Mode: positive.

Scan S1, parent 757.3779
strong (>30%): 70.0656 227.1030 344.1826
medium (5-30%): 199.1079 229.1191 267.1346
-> Unknown. Eluted at 9.1 min.

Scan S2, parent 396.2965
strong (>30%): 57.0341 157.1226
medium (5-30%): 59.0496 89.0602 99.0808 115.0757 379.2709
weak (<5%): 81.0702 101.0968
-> C19H42NO7+; most likely C19H38O7 as [M+NH4]+. No structure assigned. Class: Organooxygen compounds. Estimated probability 0.98. Eluted at 9.2 min.
Peak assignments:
- 57.0341 C3H5O+
- 59.0496 C3H7O+
- 81.0702 C6H9+
- 89.0602 C4H9O2+
- 99.0808 C6H11O+
- 101.0968 C6H13O+
- 115.0757 C6H11O2+
- 157.1226 C9H17O2+
- 379.2709 C19H39O7+ (loss of NH3)
Chance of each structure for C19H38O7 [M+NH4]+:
- C=CCOCC(C)OCC(C)OCC(C)OCC(C)OCCOCCO (in silico) 11%
- C=CCOCC(C)OCC(C)OCC(C)OCC(C)OCC(O)COC (in silico) 8%
- none of these 81%

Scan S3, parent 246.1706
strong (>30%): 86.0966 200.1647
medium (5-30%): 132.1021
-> Ion formula C12H24NO4+; adduct and structure open. Estimated probability 1.00. Eluted at 8.5 min.
Peak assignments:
- 86.0966 C5H12N+
- 132.1021 C6H14NO2+
- 200.1647 C11H22NO2+ (loss of CH2O2)

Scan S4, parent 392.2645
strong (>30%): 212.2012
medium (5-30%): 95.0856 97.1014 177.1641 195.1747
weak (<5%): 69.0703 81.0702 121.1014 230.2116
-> C19H38NO7+; most likely C19H37NO7 as [M+H]+. No structure assigned. Estimated probability 0.94. Eluted at 7.7 min.
Peak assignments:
- 69.0703 C5H9+
- 81.0702 C6H9+
- 95.0856 C7H11+
- 97.1014 C7H13+
- 121.1014 C9H13+
- 177.1641 C13H21+
- 195.1747 C13H23O+
- 212.2012 C13H26NO+
- 230.2116 C13H28NO2+

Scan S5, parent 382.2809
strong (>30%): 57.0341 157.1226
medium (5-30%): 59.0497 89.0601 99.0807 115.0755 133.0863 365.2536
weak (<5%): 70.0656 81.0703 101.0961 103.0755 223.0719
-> C18H40NO7+; most likely C18H36O7 as [M+NH4]+. No structure assigned. Estimated probability 0.98. Eluted at 8.5 min.
Peak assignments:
- 57.0341 C3H5O+
- 59.0497 C3H7O+
- 81.0703 C6H9+
- 89.0601 C4H9O2+
- 99.0807 C6H11O+
- 101.0961 C6H13O+
- 103.0755 C5H11O2+
- 115.0755 C6H11O2+
- 133.0863 C6H13O3+
- 157.1226 C9H17O2+
- 365.2536 C18H37O7+ (loss of NH3)
Chance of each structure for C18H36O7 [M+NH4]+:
- C=CCOCC(C)OCC(C)OCC(C)OCCOCCOCCO (in silico) 18%
- none of these 82%

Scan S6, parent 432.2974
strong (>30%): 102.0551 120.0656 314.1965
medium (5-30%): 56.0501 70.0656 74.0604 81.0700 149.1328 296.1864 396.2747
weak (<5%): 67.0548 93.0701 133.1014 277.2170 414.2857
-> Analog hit: 3-hydroxyhexadecanoyl homoserine | CCCCCCCCCCCCCC(O)CC(=O)NC(CCO)C(=O)O | [M+H]+ | delta +58.0055 | +C2H2O2. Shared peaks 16, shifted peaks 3. Ion C22H42NO7+, neutral C22H41NO7. The formula is firmer than the structure. Eluted at 7.5 min.
Peak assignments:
- 56.0501 C3H6N+
- 67.0548 C5H7+
- 74.0604 C3H8NO+
- 81.0700 C6H9+
- 93.0701 C7H9+
- 102.0551 C4H8NO2+
- 120.0656 C4H10NO3+
- 149.1328 C11H17+
- 396.2747 C22H38NO5+ (loss of 2 H2O)
- 414.2857 C22H40NO6+ (loss of H2O)

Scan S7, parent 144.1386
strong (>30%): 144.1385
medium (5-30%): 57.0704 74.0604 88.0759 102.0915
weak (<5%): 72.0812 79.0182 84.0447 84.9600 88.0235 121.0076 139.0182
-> C8H18NO+; most likely C8H17NO as [M+H]+. No structure assigned. Estimated probability 0.98. Eluted at 8.6 min.
Peak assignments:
- 57.0704 C4H9+ (loss of C4H9NO)
- 72.0812 C4H10N+ (loss of C4H8O)
- 74.0604 C3H8NO+ (loss of C5H10)
- 88.0759 C4H10NO+ (loss of C4H8)
- 102.0915 C5H12NO+ (loss of C3H6)
- 144.1385 precursor
Chance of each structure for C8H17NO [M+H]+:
- Octanamide, CCCCCCCC(N)=O 49%
- none of these 51%

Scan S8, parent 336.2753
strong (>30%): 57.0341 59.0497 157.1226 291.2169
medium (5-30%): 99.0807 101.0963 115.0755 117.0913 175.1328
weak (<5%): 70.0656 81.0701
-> Ion formula C17H38NO5+; adduct and structure open. Class: Organooxygen compounds. Estimated probability 0.95. Eluted at 9.0 min.
Peak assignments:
- 57.0341 C3H5O+
- 59.0497 C3H7O+
- 81.0701 C6H9+
- 99.0807 C6H11O+
- 101.0963 C6H13O+
- 115.0755 C6H11O2+
- 117.0913 C6H13O2+
- 157.1226 C9H17O2+
- 175.1328 C9H19O3+
- 291.2169 C15H31O5+ (loss of C2H7N)

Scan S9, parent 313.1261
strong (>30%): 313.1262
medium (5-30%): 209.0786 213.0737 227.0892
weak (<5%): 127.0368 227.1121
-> C13H22NaO7+; most likely C13H22O7 as [M+Na]+. No structure assigned. Estimated probability 0.98. Eluted at 7.4 min.
Peak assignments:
- 127.0368 C4H8NaO3+
- 209.0786 C9H14NaO4+
- 213.0737 C8H14NaO5+
- 227.0892 C9H16NaO5+ (loss of C4H6O2)
- 227.1121 C8H19O7+ (loss of C5H3Na)
- 313.1262 precursor
Chance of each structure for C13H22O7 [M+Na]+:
- COC(=O)CC(C)OC(=O)CC(C)OC(=O)CC(C)O 13%
- none of these 87%

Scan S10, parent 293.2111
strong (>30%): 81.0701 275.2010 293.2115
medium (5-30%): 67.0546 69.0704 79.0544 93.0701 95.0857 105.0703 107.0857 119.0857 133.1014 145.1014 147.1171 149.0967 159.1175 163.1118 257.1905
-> [M+H-2H2O]+ of FA 18:2;O3, C18H32O5; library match, given at the level the spectrum supports. Eluted at 8.9 min.
Peak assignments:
- 67.0546 C5H7+
- 69.0704 C5H9+
- 79.0544 C6H7+
- 81.0701 C6H9+
- 93.0701 C7H9+
- 95.0857 C7H11+
- 105.0703 C8H9+
- 107.0857 C8H11+
- 119.0857 C9H11+
- 133.1014 C10H13+
- 145.1014 C11H13+
- 147.1171 C11H15+
- 149.0967 C10H13O+
- 159.1175 C12H15+
- 163.1118 C11H15O+
- 257.1905 C18H25O+ (loss of 2 H2O)
- 275.2010 C18H27O2+ (loss of H2O)
- 293.2115 precursor

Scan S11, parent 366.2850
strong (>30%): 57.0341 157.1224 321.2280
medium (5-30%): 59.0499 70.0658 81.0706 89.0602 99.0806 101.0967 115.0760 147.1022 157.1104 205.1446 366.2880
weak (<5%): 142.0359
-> Ion formula C18H40NO6+; adduct and structure open. Estimated probability 0.94. Eluted at 8.3 min.
Peak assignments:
- 57.0341 C3H5O+
- 59.0499 C3H7O+
- 81.0706 C6H9+
- 89.0602 C4H9O2+
- 99.0806 C6H11O+
- 101.0967 C6H13O+
- 115.0760 C6H11O2+
- 147.1022 C7H15O3+
- 157.1224 C9H17O2+
- 205.1446 C10H21O4+
- 321.2280 C16H33O6+ (loss of C2H7N)
- 366.2880 precursor
Chance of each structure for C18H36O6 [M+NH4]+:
- C=CCOCC(C)OCC(C)OCC(C)OCC(C)OCC(C)O 11%
- C=CCOC(C)COC(C)COC(C)COC(C)COC(C)CO 7%
- none of these 82%

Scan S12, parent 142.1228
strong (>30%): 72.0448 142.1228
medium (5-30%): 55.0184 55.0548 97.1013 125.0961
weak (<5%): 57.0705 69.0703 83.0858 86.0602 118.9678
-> Ion formula C8H16NO+; adduct and structure open. Estimated probability 1.00. Eluted at 8.4 min.
Peak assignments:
- 55.0184 C3H3O+ (loss of C5H13N)
- 55.0548 C4H7+ (loss of C4H9NO)
- 57.0705 C4H9+ (loss of C4H7NO)
- 69.0703 C5H9+ (loss of C3H7NO)
- 72.0448 C3H6NO+ (loss of C5H10)
- 83.0858 C6H11+ (loss of C2H5NO)
- 86.0602 C4H8NO+ (loss of C4H8)
- 97.1013 C7H13+ (loss of CH3NO)
- 125.0961 C8H13O+ (loss of NH3)
- 142.1228 precursor

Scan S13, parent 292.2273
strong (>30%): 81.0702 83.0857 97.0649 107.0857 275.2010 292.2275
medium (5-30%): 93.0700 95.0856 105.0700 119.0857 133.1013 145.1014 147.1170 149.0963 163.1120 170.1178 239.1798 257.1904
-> Ion formula C18H30NO2+; adduct and structure open. Estimated probability 1.00. Eluted at 7.9 min.
Peak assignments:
- 81.0702 C6H9+
- 83.0857 C6H11+
- 93.0700 C7H9+
- 95.0856 C7H11+
- 97.0649 C6H9O+
- 105.0700 C8H9+
- 107.0857 C8H11+
- 119.0857 C9H11+
- 133.1013 C10H13+
- 145.1014 C11H13+
- 147.1170 C11H15+
- 149.0963 C10H13O+
- 163.1120 C11H15O+
- 170.1178 C9H16NO2+
- 239.1798 C18H23+ (loss of 2 H2O + NH3)
- 257.1904 C18H25O+ (loss of H2O + NH3)
- 275.2010 C18H27O2+ (loss of NH3)
- 292.2275 precursor

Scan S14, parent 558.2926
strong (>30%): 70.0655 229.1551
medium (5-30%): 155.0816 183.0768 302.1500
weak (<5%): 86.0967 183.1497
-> C28H40N5O7+; most likely C28H39N5O7 as [M+H]+. No structure assigned. Estimated probability 0.94. Eluted at 7.9 min.
Peak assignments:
- 70.0655 C4H8N+
- 86.0967 C5H12N+
- 155.0816 C7H11N2O2+
- 183.0768 C8H11N2O3+
- 183.1497 C10H19N2O+
- 229.1551 C11H21N2O3+
- 302.1500 C16H20N3O3+

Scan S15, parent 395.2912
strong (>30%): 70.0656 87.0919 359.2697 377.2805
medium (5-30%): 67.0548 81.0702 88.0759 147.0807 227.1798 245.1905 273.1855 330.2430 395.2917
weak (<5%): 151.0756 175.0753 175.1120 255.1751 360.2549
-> C22H39N2O4+; most likely C22H38N2O4 as [M+H]+. No structure assigned. Estimated probability 0.84. Eluted at 8.0 min.
Peak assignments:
- 67.0548 C5H7+
- 70.0656 C4H8N+
- 81.0702 C6H9+
- 87.0919 C4H11N2+
- 88.0759 C4H10NO+
- 147.0807 C10H11O+
- 151.0756 C9H11O2+
- 175.0753 C11H11O2+
- 175.1120 C12H15O+
- 245.1905 C17H25O+
- 330.2430 C21H32NO2+ (loss of CH7NO2)
- 359.2697 C22H35N2O2+ (loss of 2 H2O)
- 360.2549 C22H34NO3+ (loss of H2O + NH3)
- 377.2805 C22H37N2O3+ (loss of H2O)
- 395.2917 precursor

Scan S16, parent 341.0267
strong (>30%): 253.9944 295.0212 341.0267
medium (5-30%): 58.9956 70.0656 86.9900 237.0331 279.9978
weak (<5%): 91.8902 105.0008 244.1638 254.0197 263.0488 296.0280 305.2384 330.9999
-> C13H13N2O5S2+; most likely C13H12N2O5S2 as [M+H]+. No structure assigned. Estimated probability 0.85. Eluted at 8.1 min.
Peak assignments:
- 58.9956 C2H3S+
- 70.0656 C4H8N+
- 86.9900 C3H3OS+
- 105.0008 C3H5O2S+
- 237.0331 C10H9N2O3S+
- 253.9944 C10H8NO3S2+ (loss of C3H5NO2)
- 263.0488 C12H11N2O3S+ (loss of CH2O2S)
- 295.0212 C12H11N2O3S2+ (loss of CH2O2)
- 341.0267 precursor

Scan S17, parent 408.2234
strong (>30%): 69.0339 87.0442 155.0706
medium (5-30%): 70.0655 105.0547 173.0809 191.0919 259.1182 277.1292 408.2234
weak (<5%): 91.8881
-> C18H34NO9+; most likely C18H30O9 as [M+NH4]+. No structure assigned. Estimated probability 0.94. Eluted at 7.9 min.
Peak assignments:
- 69.0339 C4H5O+
- 87.0442 C4H7O2+
- 105.0547 C4H9O3+
- 155.0706 C8H11O3+
- 173.0809 C8H13O4+
- 191.0919 C8H15O5+
- 259.1182 C12H19O6+
- 277.1292 C12H21O7+
- 408.2234 precursor
Chance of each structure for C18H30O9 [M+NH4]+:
- CCOC(=O)CC(C)OC(=O)CC(C)OC(=O)CC(C)OC(=O)CC(C)O (in silico) 21%
- none of these 79%

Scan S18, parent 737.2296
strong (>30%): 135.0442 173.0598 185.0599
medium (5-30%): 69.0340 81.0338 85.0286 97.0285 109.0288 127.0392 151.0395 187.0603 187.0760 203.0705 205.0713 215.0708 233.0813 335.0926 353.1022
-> Ion formula C34H41O18+; adduct and structure open. Estimated probability 0.99. Eluted at 8.8 min.
Peak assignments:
- 69.0340 C4H5O+
- 81.0338 C5H5O+
- 85.0286 C4H5O2+
- 97.0285 C5H5O2+
- 109.0288 C6H5O2+
- 127.0392 C6H7O3+
- 135.0442 C8H7O2+
- 151.0395 C8H7O3+
- 173.0598 C11H9O2+
- 185.0599 C12H9O2+
- 187.0603 C8H11O5+
- 187.0760 C12H11O2+
- 203.0705 C12H11O3+
- 205.0713 C8H13O6+
- 215.0708 C13H11O3+
- 233.0813 C13H13O4+
- 335.0926 C20H15O5+
- 353.1022 C20H17O6+

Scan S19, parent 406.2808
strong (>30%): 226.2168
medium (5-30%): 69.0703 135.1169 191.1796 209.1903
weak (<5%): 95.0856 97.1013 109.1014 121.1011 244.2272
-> C20H40NO7+; most likely C20H39NO7 as [M+H]+. No structure assigned. Estimated probability 0.96. Eluted at 8.3 min.
Peak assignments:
- 69.0703 C5H9+
- 95.0856 C7H11+
- 97.1013 C7H13+
- 109.1014 C8H13+
- 121.1011 C9H13+
- 135.1169 C10H15+
- 191.1796 C14H23+
- 209.1903 C14H25O+
- 226.2168 C14H28NO+
- 244.2272 C14H30NO2+

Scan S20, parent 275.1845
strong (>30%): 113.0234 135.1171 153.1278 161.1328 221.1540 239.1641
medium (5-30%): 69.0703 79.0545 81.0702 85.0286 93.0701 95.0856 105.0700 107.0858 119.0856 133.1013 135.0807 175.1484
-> C14H27O5+; most likely C14H26O5 as [M+H]+. No structure assigned. Estimated probability 0.93. Eluted at 7.6 min.
Peak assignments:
- 69.0703 C5H9+
- 79.0545 C6H7+
- 81.0702 C6H9+
- 85.0286 C4H5O2+
- 93.0701 C7H9+
- 95.0856 C7H11+
- 105.0700 C8H9+
- 107.0858 C8H11+
- 113.0234 C5H5O3+
- 119.0856 C9H11+
- 133.1013 C10H13+
- 135.0807 C9H11O+
- 135.1171 C10H15+
- 153.1278 C10H17O+
- 161.1328 C12H17+
- 175.1484 C13H19+
- 221.1540 C14H21O2+ (loss of 3 H2O)
- 239.1641 C14H23O3+ (loss of 2 H2O)

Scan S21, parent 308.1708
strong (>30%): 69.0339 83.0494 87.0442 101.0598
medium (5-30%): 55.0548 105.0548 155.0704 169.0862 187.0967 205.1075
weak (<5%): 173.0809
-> C13H26NO7+; most likely C13H22O7 as [M+NH4]+. No structure assigned. Estimated probability 0.98. Eluted at 7.4 min.
Peak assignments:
- 55.0548 C4H7+
- 69.0339 C4H5O+
- 83.0494 C5H7O+
- 87.0442 C4H7O2+
- 101.0598 C5H9O2+
- 105.0548 C4H9O3+
- 155.0704 C8H11O3+
- 169.0862 C9H13O3+
- 173.0809 C8H13O4+
- 187.0967 C9H15O4+
- 205.1075 C9H17O5+
Chance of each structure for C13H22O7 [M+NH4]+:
- COC(=O)CC(C)OC(=O)CC(C)OC(=O)CC(C)O 12%
- 3-[3-(4-hydroxybutanoyloxy)pentanoyloxy]butanoic acid, CCC(CC(=O)OC(C)CC(=O)O)OC(=O)CCCO 4%
- none of these 84%

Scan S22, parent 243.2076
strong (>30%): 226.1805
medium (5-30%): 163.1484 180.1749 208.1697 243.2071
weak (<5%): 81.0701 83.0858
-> C13H27N2O2+; most likely C13H26N2O2 as [M+H]+. No structure assigned. Estimated probability 0.90. Eluted at 8.0 min.
Peak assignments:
- 81.0701 C6H9+
- 83.0858 C6H11+
- 163.1484 C12H19+ (loss of CH8N2O2)
- 180.1749 C12H22N+ (loss of CH5NO2)
- 208.1697 C13H22NO+ (loss of H2O + NH3)
- 226.1805 C13H24NO2+ (loss of NH3)
- 243.2071 precursor
Chance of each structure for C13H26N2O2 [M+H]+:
- tridecanediamide, NC(=O)CCCCCCCCCCCC(N)=O 39%
- none of these 61%

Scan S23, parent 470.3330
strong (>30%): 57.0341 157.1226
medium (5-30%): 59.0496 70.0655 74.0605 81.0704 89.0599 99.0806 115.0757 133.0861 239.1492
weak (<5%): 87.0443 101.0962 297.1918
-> C22H48NO9+; most likely C22H44O9 as [M+NH4]+. No structure assigned. Estimated probability 0.96. Eluted at 8.7 min.
Peak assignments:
- 57.0341 C3H5O+
- 59.0496 C3H7O+
- 81.0704 C6H9+
- 87.0443 C4H7O2+
- 89.0599 C4H9O2+
- 99.0806 C6H11O+
- 101.0962 C6H13O+
- 115.0757 C6H11O2+
- 133.0861 C6H13O3+
- 157.1226 C9H17O2+
- 239.1492 C10H23O6+
- 297.1918 C13H29O7+
Chance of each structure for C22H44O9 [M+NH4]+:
- C=CCOCC(C)OCC(C)OCC(C)OCCOCCOCCOCCOCCO (in silico) 20%
- none of these 80%

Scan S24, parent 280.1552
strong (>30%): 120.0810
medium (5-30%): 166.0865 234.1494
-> Ion formula C15H22NO4+; adduct and structure open. Estimated probability 1.00. Eluted at 9.0 min.
Peak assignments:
- 120.0810 C8H10N+
- 166.0865 C9H12NO2+
- 234.1494 C14H20NO2+ (loss of CH2O2)

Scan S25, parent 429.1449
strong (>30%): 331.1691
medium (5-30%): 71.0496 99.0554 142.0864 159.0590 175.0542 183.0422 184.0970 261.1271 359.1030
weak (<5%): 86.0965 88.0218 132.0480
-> C15H30N2O8PS+; most likely C15H29N2O8PS as [M+H]+. No structure assigned. Estimated probability 0.96. Eluted at 7.4 min.
Peak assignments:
- 71.0496 C4H7O+
- 86.0965 C5H12N+
- 88.0218 C3H6NS+
- 99.0554 C4H7N2O+
- 132.0480 C5H10NOS+
- 142.0864 C7H12NO2+
- 159.0590 C6H11N2OS+
- 183.0422 C5H12O5P+
- 184.0970 C9H14NO3+
- 261.1271 C11H21N2O3S+
- 331.1691 C15H27N2O4S+ (loss of H3PO4)
- 359.1030 C11H24N2O7PS+ (loss of C4H6O)
Chance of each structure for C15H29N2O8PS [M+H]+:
- butanoyl-4'-phosphopantetheine, CCCC(=O)SCCNC(=O)CCNC(=O)C(O)C(C)(C)COP(=O)(O)O 48%
- none of these 52%

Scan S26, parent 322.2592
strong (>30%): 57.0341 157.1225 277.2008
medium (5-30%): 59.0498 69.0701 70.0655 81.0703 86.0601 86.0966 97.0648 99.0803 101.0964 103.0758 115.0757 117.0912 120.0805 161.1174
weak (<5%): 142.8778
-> Best ion formula, uncertain: C16H36NO5+. Another ion of the same compound would help confirm this. Estimated probability 0.53. Eluted at 8.1 min.
Peak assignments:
- 57.0341 C3H5O+
- 59.0498 C3H7O+
- 69.0701 C5H9+
- 70.0655 C4H8N+
- 81.0703 C6H9+
- 86.0601 C4H8NO+
- 86.0966 C5H12N+
- 97.0648 C6H9O+
- 99.0803 C6H11O+
- 101.0964 C6H13O+
- 103.0758 C5H11O2+
- 115.0757 C6H11O2+
- 117.0912 C6H13O2+
- 120.0805 C8H10N+
- 157.1225 C9H17O2+
- 161.1174 C8H17O3+
- 277.2008 C14H29O5+ (loss of C2H7N)

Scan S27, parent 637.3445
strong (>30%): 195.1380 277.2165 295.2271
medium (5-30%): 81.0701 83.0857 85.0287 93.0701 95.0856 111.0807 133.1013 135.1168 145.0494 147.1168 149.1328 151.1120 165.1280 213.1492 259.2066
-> Ion formula C30H53O14+; adduct and structure open. Estimated probability 0.94. Eluted at 7.9 min.
Peak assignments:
- 81.0701 C6H9+
- 83.0857 C6H11+
- 85.0287 C4H5O2+
- 93.0701 C7H9+
- 95.0856 C7H11+
- 111.0807 C7H11O+
- 133.1013 C10H13+
- 135.1168 C10H15+
- 145.0494 C6H9O4+
- 147.1168 C11H15+
- 149.1328 C11H17+
- 151.1120 C10H15O+
- 165.1280 C11H17O+
- 195.1380 C12H19O2+
- 213.1492 C12H21O3+
- 259.2066 C18H27O+
- 277.2165 C18H29O2+
- 295.2271 C18H31O3+

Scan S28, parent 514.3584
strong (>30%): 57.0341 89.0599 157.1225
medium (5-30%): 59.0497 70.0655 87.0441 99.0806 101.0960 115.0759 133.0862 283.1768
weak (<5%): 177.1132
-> C24H52NO10+; most likely C24H48O10 as [M+NH4]+. No structure assigned. Estimated probability 0.97. Eluted at 8.8 min.
Peak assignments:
- 57.0341 C3H5O+
- 59.0497 C3H7O+
- 87.0441 C4H7O2+
- 89.0599 C4H9O2+
- 99.0806 C6H11O+
- 101.0960 C6H13O+
- 115.0759 C6H11O2+
- 133.0862 C6H13O3+
- 157.1225 C9H17O2+
- 177.1132 C8H17O4+
Chance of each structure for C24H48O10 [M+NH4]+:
- C=CCOCC(C)OCC(C)OCC(C)OCCOCCOCCOCCOCCOCCO (in silico) 17%
- none of these 83%

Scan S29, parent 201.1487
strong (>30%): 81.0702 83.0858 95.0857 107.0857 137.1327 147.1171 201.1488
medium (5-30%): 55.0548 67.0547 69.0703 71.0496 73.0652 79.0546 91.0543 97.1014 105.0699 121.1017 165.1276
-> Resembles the [M+H-H2O]+ spectrum of Brassylic acid (O=C(O)CCCCCCCCCCCC(=O)O, m/z 227.1642); the precursor differs by -C2H2. (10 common, 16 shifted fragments) Ion formula C11H21O3+. The link is tentative. Eluted at 9.1 min.
Peak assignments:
- 55.0548 C4H7+
- 67.0547 C5H7+
- 69.0703 C5H9+
- 71.0496 C4H7O+
- 73.0652 C4H9O+
- 79.0546 C6H7+
- 81.0702 C6H9+
- 83.0858 C6H11+
- 91.0543 C7H7+
- 95.0857 C7H11+
- 97.1014 C7H13+
- 105.0699 C8H9+ (loss of C3H12O3)
- 107.0857 C8H11+ (loss of C3H10O3)
- 121.1017 C9H13+ (loss of C2H8O3)
- 137.1327 C10H17+ (loss of CH2O2 + H2O)
- 147.1171 C11H15+ (loss of 3 H2O)
- 165.1276 C11H17O+ (loss of 2 H2O)
- 201.1488 precursor

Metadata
Source given for the study: 818|Bacteroides thetaiotaomicron
Instrument: Q Exactive
Extract: C18 SPE, methanol-water (1:1)
Medium: PSB
Method: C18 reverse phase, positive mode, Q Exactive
Time: 72 h
Treatment: Buns extract
Data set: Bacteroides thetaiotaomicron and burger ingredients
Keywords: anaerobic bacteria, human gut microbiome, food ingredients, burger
